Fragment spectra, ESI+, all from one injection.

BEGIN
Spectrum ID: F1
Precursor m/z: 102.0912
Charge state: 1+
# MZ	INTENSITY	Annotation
102.0913	999	precursor
74.0964	486	C4H12N+ (loss of CO)
74.0600	357	C3H8NO+ (loss of C2H4)
58.0653	165	C3H8N+ (loss of C2H4O)
72.0808	73	C4H10N+ (loss of CH2O)
60.0809	38	C3H10N+ (loss of C2H2O)
60.0445	34	C2H6NO+ (loss of C3H6)
57.0701	32	C4H9+ (loss of CH3NO)
56.0497	25	C3H6N+ (loss of C2H6O)
97.0075	17
END
The ion is C5H12NO+. Confidence 1.00. Observed at 1.0 min.

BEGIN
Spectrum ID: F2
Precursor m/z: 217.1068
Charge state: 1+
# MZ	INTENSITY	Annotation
155.0702	999	C8H11O3+ (loss of C2H6O2)
173.0808	985	C8H13O4+ (loss of C2H4O)
217.1069	909	precursor
111.0440	605	C6H7O2+
129.0546	256	C6H9O3+ (loss of C4H8O2)
83.0491	245	C5H7O+
101.0596	179	C5H9O2+
89.0596	177	C4H9O2+
199.0964	113	C10H15O4+ (loss of H2O)
55.0544	109	C4H7+
END
The ion is C10H17O5+. Confidence 0.99. Observed at 1.1 min.

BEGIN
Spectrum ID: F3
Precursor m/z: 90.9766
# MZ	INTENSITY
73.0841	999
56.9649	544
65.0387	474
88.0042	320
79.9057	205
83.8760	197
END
Not annotated. Observed at 1.1 min.

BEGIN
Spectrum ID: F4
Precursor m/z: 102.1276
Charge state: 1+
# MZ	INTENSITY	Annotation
102.1276	999	precursor
74.0964	195	C4H12N+ (loss of C2H4)
74.0600	134
58.0653	71	C3H8N+ (loss of C3H8)
72.0807	28	C4H10N+ (loss of C2H6)
60.0445	17
60.0809	17	C3H10N+ (loss of C3H6)
56.0497	12
57.0700	12	C4H9+ (loss of C2H7N)
84.0807	6
END
Ion C6H16N+, likely [M+H]+ of C6H15N; structure open. Class: Organonitrogen compounds. Confidence 0.95. Observed at 1.1 min.
Ranked candidates for C6H15N [M+H]+: 0.45 Triethylamine, CCN(CC)CC; 0.55 not listed

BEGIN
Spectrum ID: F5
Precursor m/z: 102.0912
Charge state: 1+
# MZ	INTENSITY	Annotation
102.0913	999	precursor
74.0964	481	C4H12N+ (loss of CO)
74.0600	378	C3H8NO+ (loss of C2H4)
58.0653	168	C3H8N+ (loss of C2H4O)
72.0808	60	C4H10N+ (loss of CH2O)
60.0446	45	C2H6NO+ (loss of C3H6)
60.0809	36	C3H10N+ (loss of C2H2O)
57.0701	28	C4H9+ (loss of CH3NO)
56.0497	24	C3H6N+ (loss of C2H6O)
84.0807	18
END
The ion is C5H12NO+. Confidence 1.00. Observed at 1.1 min.

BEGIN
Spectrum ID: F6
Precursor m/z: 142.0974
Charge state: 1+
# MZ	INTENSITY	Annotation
124.0869	999	C6H10N3+ (loss of H2O)
81.0447	818	C4H5N2+ (piece *Cc1cnc[nH]1)
142.0974	334	precursor
95.0603	269	C5H7N2+ (loss of CH5NO)
125.0708	177	C6H9N2O+ (loss of NH3)
83.0603	102	C4H7N2+ (piece *Cc1cnc[nH]1)
107.0603	46	C6H7N2+ (loss of H2O + NH3)
60.0445	31	C2H6NO+ (loss of C4H6N2)
END
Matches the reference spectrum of Histidinol. Formula C6H11N3O, ion [M+H]+, structure NC(CO)Cc1cnc[nH]1. Class: Organic nitrogen compounds / Organonitrogen compounds. Observed at 1.2 min.

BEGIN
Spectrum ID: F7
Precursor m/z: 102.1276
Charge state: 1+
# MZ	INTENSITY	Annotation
102.1276	999	precursor
74.0964	195	C4H12N+ (loss of C2H4)
74.0600	145
58.0653	67	C3H8N+ (loss of C3H8)
72.0808	34	C4H10N+ (loss of C2H6)
60.0445	23
57.0700	19	C4H9+ (loss of C2H7N)
60.0809	13	C3H10N+ (loss of C3H6)
84.0806	12
97.0075	12
END
Ion C6H16N+, likely [M+H]+ of C6H15N; structure open. Class: Organonitrogen compounds. Confidence 0.95. Observed at 1.3 min.
Ranked candidates for C6H15N [M+H]+: 0.45 Triethylamine, CCN(CC)CC; 0.55 not listed

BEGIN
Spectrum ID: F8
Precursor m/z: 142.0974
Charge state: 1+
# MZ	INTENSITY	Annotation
124.0869	999	C6H10N3+ (loss of H2O)
81.0447	808	C4H5N2+ (piece *Cc1cnc[nH]1)
142.0974	330	precursor
95.0603	271	C5H7N2+ (loss of CH5NO)
125.0708	190	C6H9N2O+ (loss of NH3)
83.0603	92	C4H7N2+ (piece *Cc1cnc[nH]1)
107.0603	54	C6H7N2+ (loss of H2O + NH3)
99.0551	48	C4H7N2O+ (loss of C2H5N)
60.0445	39	C2H6NO+ (loss of C4H6N2)
END
Level 2: Histidinol | C6H11N3O | [M+H]+ | NC(CO)Cc1cnc[nH]1. Compound class: Organonitrogen compounds. Observed at 1.4 min.

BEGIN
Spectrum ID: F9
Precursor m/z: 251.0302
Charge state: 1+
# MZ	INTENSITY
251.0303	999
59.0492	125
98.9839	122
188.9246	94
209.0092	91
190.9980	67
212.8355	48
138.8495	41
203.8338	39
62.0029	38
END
Unassigned. Observed at 1.4 min.

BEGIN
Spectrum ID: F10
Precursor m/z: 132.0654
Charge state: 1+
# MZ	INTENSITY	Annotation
72.0443	999	C3H6NO+ (loss of C2H4O2)
84.0443	560	C4H6NO+ (loss of CH4O2)
132.0655	340	precursor
114.0548	263	C5H8NO2+ (loss of H2O)
86.0599	235	C4H8NO+ (loss of CH2O2)
86.0485	170
60.0444	93	C2H6NO+ (loss of C3H4O2)
85.0282	77	C4H5O2+ (loss of CH5NO)
96.0442	64	C5H6NO+ (loss of 2 H2O)
68.0494	60	C4H6N+ (loss of CH2O2 + H2O)
END
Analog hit: Glucosamine | NC1C(O)OC(CO)C(O)C1O | [M+H-H2O]+ | delta -30.0106 | -CH2O. 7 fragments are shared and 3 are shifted. Ion formula C5H10NO3+. The formula is firmer than the structure. Observed at 1.4 min.

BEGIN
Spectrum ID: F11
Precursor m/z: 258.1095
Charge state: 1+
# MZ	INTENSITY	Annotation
104.1069	999	C5H14NO+
258.1098	252	precursor
124.9997	144	C2H6O4P+
86.0964	95	C5H12N+
184.0732	91	C5H15NO4P+ (loss of C3H6O2)
60.0809	33	C3H10N+
END
Level 2: Glycero-3-phosphocholine | C8H21NO6P | [M]+ | C[N+](C)(C)CCOP(=O)(O)OCC(O)CO. Observed at 1.5 min.

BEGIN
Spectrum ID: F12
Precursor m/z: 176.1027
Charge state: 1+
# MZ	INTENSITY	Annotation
159.0763	999	C6H11N2O3+ (loss of NH3)
70.0651	656	C4H8N+
113.0708	634	C5H9N2O+ (loss of CH5NO2)
115.0864	166	C5H11N2O+ (loss of CH3NO2)
88.0392	163
114.0548	110	C5H8NO2+ (loss of CH6N2O)
116.0704	96	C5H10NO2+ (piece *CCCC(N)C(=O)O)
84.0443	63
176.1027	35	precursor
END
C6H13N3O3, seen as [M+H]+. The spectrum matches Citrulline, NC(=O)NCCCC(N)C(=O)O (MSI level 2). Belongs to Carboxylic acids and derivatives. Observed at 1.5 min.

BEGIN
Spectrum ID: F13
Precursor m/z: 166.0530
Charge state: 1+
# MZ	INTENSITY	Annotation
74.0236	999	C2H4NO2+ (loss of C3H8OS)
75.0262	236
56.0497	234	C3H6N+
102.0549	198	C4H8NO2+ (piece *CCC(N)C(=O)O)
149.0266	162	C5H9O3S+ (loss of NH3)
166.0531	144	precursor
74.0600	32	C3H8NO+ (loss of C2H4O2S)
END
C5H11NO3S, seen as [M+H]+. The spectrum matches Methionine sulfoxide, C[S+]([O-])CCC(N)C(=O)O (MSI level 2). Observed at 1.5 min.

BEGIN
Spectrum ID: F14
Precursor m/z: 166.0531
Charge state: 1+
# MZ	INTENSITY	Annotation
74.0236	999	C2H4NO2+ (loss of C3H8OS)
56.0497	267	C3H6N+
77.0220	220
102.0549	197	C4H8NO2+ (loss of CH4OS)
151.0225	150
76.0278	92
75.0265	40
END
Level 3: C5H11NO3S | [M+H]+ | Methionine sulfoxide or isomer | C[S+]([O-])CCC(N)C(=O)O. Belongs to Organic acids and derivatives / Carboxylic acids and derivatives. Observed at 1.6 min.

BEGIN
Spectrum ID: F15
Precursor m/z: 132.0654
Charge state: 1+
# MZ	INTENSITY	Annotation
74.0236	999	C2H4NO2+ (loss of C3H6O)
88.0392	695	C3H6NO2+ (loss of C2H4O)
98.0600	185
86.0600	96	C4H8NO+ (loss of CH2O2)
88.0756	83	C4H10NO+ (loss of CO2)
70.0651	78	C4H8N+ (loss of CH2O3)
116.0341	69	C4H6NO3+ (loss of CH4)
124.0185	47
55.0180	42	C3H3O+ (loss of C2H7NO2)
125.0023	40
END
The ion is C5H10NO3+. Class: Carboxylic acids and derivatives. Confidence 1.00. Observed at 1.6 min.

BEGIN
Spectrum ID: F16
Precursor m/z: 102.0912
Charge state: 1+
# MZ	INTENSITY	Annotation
102.0913	999	precursor
74.0964	398	C4H12N+ (loss of CO)
74.0600	381	C3H8NO+ (loss of C2H4)
84.0443	273
56.0497	161	C3H6N+ (loss of C2H6O)
58.0653	140	C3H8N+ (loss of C2H4O)
57.0701	72	C4H9+ (loss of CH3NO)
60.0445	72	C2H6NO+ (loss of C3H6)
72.0808	58	C4H10N+ (loss of CH2O)
85.0283	47
END
The ion is C5H12NO+. Possibly formed in the source. Confidence 1.00. Observed at 1.6 min.

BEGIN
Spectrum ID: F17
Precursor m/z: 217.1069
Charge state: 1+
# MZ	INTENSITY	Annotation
173.0808	999	C8H13O4+ (loss of C2H4O)
155.0702	981	C8H11O3+ (loss of C2H6O2)
217.1069	843	precursor
111.0440	671	C6H7O2+
83.0491	266	C5H7O+
129.0546	262	C6H9O3+ (loss of C4H8O2)
101.0597	184	C5H9O2+
188.9245	183
89.0596	161	C4H9O2+
55.0545	116	C4H7+
END
The ion is C10H17O5+. Confidence 0.99. Observed at 1.6 min.

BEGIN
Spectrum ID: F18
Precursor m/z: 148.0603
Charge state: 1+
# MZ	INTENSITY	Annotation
84.0444	999	C4H6NO+ (loss of CH2O2 + H2O)
102.0549	280	C4H8NO2+ (loss of CH2O2)
130.0499	190	C5H8NO3+ (loss of H2O)
138.0341	49
148.0604	44	precursor
56.0497	34	C3H6N+ (loss of C2H4O4)
END
Level 2: glutamic acid | C5H9NO4 | [M+H]+ | NC(CCC(=O)O)C(=O)O. Observed at 1.7 min.

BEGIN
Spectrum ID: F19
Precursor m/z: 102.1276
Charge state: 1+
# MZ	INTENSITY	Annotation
102.1276	999	precursor
74.0964	187	C4H12N+ (loss of C2H4)
74.0600	152
58.0653	67	C3H8N+ (loss of C3H8)
84.0443	39
57.0701	35	C4H9+ (loss of C2H7N)
56.0496	35
60.0445	33
72.0807	32	C4H10N+ (loss of C2H6)
84.0807	20
END
Ion C6H16N+, likely [M+H]+ of C6H15N; structure open. Class: Organonitrogen compounds. Confidence 0.97. Observed at 1.7 min.
Ranked candidates for C6H15N [M+H]+: 0.46 Triethylamine, CCN(CC)CC; 0.54 not listed

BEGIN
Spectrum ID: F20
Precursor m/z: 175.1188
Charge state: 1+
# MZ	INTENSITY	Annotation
70.0651	999	C4H8N+
175.1188	960	precursor
116.0705	588	C5H10NO2+ (piece *CCCC(N)C(=O)O)
60.0558	587
130.0974	236	C5H12N3O+ (loss of CH3NO)
158.0923	212	C6H12N3O2+ (loss of NH3)
112.0870	77	C5H10N3+ (loss of CH5NO2)
115.0865	60	C5H11N2O+ (loss of CH4N2O)
72.0807	60	C4H10N+
144.9658	50
END
Putatively Arginine (C6H14N4O2, [M+H]+): N=C(N)NCCCC(N)C(=O)O. Class: Organic acids and derivatives / Carboxylic acids and derivatives. Observed at 1.7 min.

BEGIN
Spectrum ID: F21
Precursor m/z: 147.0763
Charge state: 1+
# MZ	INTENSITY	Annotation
84.0443	999	C4H6NO+ (loss of CH5NO2)
130.0498	601	C5H8NO3+ (loss of NH3)
84.0807	235
90.9476	84
91.0542	73
130.0865	63
119.0854	52
103.0541	49
102.0549	46	C4H8NO2+ (loss of CH3NO)
101.0707	42	C4H9N2O+ (loss of CH2O2)
END
Neutral formula C5H10N2O3 ([M+H]+); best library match Glutamine, SMILES C(CC(N)=O)C(N)C(=O)O. (Organic acids and derivatives > Carboxylic acids and derivatives). Observed at 1.8 min.

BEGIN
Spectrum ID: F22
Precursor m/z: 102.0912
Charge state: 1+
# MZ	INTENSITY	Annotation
102.0913	999	precursor
74.0964	405	C4H12N+ (loss of CO)
74.0600	360	C3H8NO+ (loss of C2H4)
58.0653	166	C3H8N+ (loss of C2H4O)
60.0446	84	C2H6NO+ (loss of C3H6)
57.0701	81	C4H9+ (loss of CH3NO)
72.0807	72	C4H10N+ (loss of CH2O)
56.0497	56	C3H6N+ (loss of C2H6O)
84.0444	39
84.0807	37	C5H10N+ (loss of H2O)
END
The ion is C5H12NO+. Confidence 1.00. Observed at 1.8 min.

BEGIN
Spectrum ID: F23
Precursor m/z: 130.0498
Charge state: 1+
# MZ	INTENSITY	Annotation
84.0444	999	C4H6NO+ (loss of CH2O2)
88.1120	551
130.0499	170	precursor
97.0076	160
84.0807	55
88.0756	32
END
The ion is C5H8NO3+. Confidence 0.99. Observed at 1.8 min.

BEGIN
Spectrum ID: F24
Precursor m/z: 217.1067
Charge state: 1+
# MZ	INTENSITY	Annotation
173.0807	999	C8H13O4+ (loss of C2H4O)
155.0701	944	C8H11O3+ (loss of C2H6O2)
217.1067	840	precursor
111.0440	585	C6H7O2+
129.0545	256	C6H9O3+ (loss of C4H8O2)
83.0490	224	C5H7O+
101.0597	168	C5H9O2+
188.9244	162
89.0596	142	C4H9O2+
55.0544	121	C4H7+
END
The ion is C10H17O5+. Confidence 0.99. Observed at 1.8 min.

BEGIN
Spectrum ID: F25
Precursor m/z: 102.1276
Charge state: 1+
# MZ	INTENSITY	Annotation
102.1276	999	precursor
74.0964	190	C4H12N+ (loss of C2H4)
74.0600	137
58.0653	68	C3H8N+ (loss of C3H8)
72.0807	35	C4H10N+ (loss of C2H6)
60.0445	34
57.0700	31	C4H9+ (loss of C2H7N)
56.0497	22
84.0807	17
84.0444	17
END
Ion C6H16N+, likely [M+H]+ of C6H15N; structure open. Class: Organonitrogen compounds. Confidence 0.97. Observed at 1.9 min.
Ranked candidates for C6H15N [M+H]+: 0.45 Triethylamine, CCN(CC)CC; 0.55 not listed

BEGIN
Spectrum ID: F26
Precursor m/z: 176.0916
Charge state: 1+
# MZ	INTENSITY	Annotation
112.0756	999	C6H10NO+ (loss of CH2O2 + H2O)
130.0861	814	C6H12NO2+ (loss of CH2O2)
176.0915	521	precursor
158.0810	335	C7H12NO3+ (loss of H2O)
84.0443	180	C4H6NO+ (loss of C3H8O3)
85.0283	59	C4H5O2+ (loss of C3H9NO2)
84.0807	37	C5H10N+ (loss of C2H4O4)
END
C7H13NO4, [M+H]+, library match (level 2). SMILES C(=O)(O)CCC(NCC)C(=O)O. Observed at 1.9 min.

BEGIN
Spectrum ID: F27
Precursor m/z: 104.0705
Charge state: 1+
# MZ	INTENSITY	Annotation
58.0653	999	C3H8N+ (loss of CH2O2)
86.0599	170	C4H8NO+ (loss of H2O)
104.0705	142	precursor
60.0810	122	C3H10N+ (loss of CO2)
87.0441	83	C4H7O2+ (loss of NH3)
76.0757	80	C3H10NO+ (loss of CO)
73.0469	56
86.0963	30
END
Ion C4H10NO2+, likely [M+H]+ of C4H9NO2; structure open. Confidence 0.73. Observed at 1.9 min.

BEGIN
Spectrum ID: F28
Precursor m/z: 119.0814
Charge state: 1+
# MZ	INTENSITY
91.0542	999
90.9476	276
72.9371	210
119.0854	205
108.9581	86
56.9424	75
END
Unassigned. Observed at 2.0 min.

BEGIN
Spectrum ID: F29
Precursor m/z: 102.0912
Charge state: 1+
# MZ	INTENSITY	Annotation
102.0913	999	precursor
74.0964	488	C4H12N+ (loss of CO)
74.0600	340	C3H8NO+ (loss of C2H4)
58.0653	179	C3H8N+ (loss of C2H4O)
72.0807	91	C4H10N+ (loss of CH2O)
60.0446	84	C2H6NO+ (loss of C3H6)
57.0701	82	C4H9+ (loss of CH3NO)
84.0808	51	C5H10N+ (loss of H2O)
56.0496	49	C3H6N+ (loss of C2H6O)
60.0809	46	C3H10N+ (loss of C2H2O)
END
The ion is C5H12NO+. Confidence 1.00. Observed at 2.0 min.

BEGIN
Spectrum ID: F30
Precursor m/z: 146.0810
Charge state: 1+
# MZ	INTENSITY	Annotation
128.0705	999	C6H10NO2+ (loss of H2O)
111.0440	447	C6H7O2+ (loss of H2O + NH3)
110.0600	366	C6H8NO+ (loss of 2 H2O)
67.0543	304	C5H7+ (loss of CH5NO3)
117.9585	256
87.0440	235	C4H7O2+ (loss of C2H5NO)
83.0491	235	C5H7O+ (loss of CH5NO2)
118.9673	219
86.0599	208	C4H8NO+ (loss of C2H4O2)
129.0543	198	C6H9O3+ (loss of NH3)
END
Ion C6H12NO3+, likely [M+H]+ of C6H11NO3; structure open. Confidence 0.80. Observed at 2.0 min.

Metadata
Source: Komagataella phaffii
MS platform: Q Exactive HF
Preparation in this study: Acquity HSS T3 reverse phase column (2.1 x 150 mm, 1.8 um); A: water 0.1% formic acid, B: 95% acetonitrile; Q Exactive HF, DDA, positive mode.
Run details: method: reverse phase, positive mode, DDA, Q Exactive HF
Project: Komagataella phaffii metabolites RP ACN
